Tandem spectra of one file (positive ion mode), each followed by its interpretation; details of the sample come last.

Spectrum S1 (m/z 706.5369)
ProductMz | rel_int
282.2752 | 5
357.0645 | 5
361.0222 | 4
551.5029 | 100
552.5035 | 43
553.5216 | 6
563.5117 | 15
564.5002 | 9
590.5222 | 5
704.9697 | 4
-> Assigned ions: 564.5002 C35H66NO4+, 551.5029 C35H67O4+. Ion formula C38H77NO8P+; adduct and structure open. Likely class: Glycerophospholipids. (p = 1.00). tR 599 s.

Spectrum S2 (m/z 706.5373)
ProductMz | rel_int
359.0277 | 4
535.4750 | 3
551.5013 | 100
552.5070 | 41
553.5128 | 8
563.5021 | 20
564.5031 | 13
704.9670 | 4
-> Peaks explained: 563.5021 C36H67O4+, 551.5013 C35H67O4+. Ion formula C38H77NO8P+; adduct and structure open. Likely class: Glycerophospholipids. (p = 0.99). tR 601 s.

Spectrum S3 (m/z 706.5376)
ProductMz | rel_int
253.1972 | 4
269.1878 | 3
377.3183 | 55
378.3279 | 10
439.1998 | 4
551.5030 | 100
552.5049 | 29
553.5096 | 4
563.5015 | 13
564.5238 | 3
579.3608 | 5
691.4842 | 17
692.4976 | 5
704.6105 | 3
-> Main product ions: 563.5015 C36H67O4+, 551.5030 C35H67O4+. Ion formula C38H77NO8P+; adduct and structure open. Likely class: Glycerophospholipids. (p = 0.99). tR 621 s.

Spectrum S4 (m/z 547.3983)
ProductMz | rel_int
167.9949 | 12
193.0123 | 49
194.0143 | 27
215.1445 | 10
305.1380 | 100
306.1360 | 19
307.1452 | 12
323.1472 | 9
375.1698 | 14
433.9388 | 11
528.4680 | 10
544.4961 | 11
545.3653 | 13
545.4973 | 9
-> Peaks explained: 323.1472 C17H23O6+, 305.1380 C17H21O5+, 193.0123 C9H5O5+. Likely formula C33H54O6 ([M+H]+, ion C33H55O6+). Likely class: Benzene and substituted derivatives. (p = 0.96). tR 649 s.
Structure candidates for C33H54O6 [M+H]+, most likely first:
Tris(2-ethylhexyl)trimellitate, CCCCC(CC)COC(=O)c1ccc(C(=O)OCC(CC)CCCC)c(C(=O)OCC(CC)CCCC)c1 (30%)
trioctyl benzene-1,2,4-tricarboxylate, CCCCCCCCOC(=O)c1ccc(C(=O)OCCCCCCCC)c(C(=O)OCCCCCCCC)c1 (23%)
not listed (47%)

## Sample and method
Instrument: maXis
Method: C18 reversed phase, ESI, maXis Q-TOF
Run type: blank
Study: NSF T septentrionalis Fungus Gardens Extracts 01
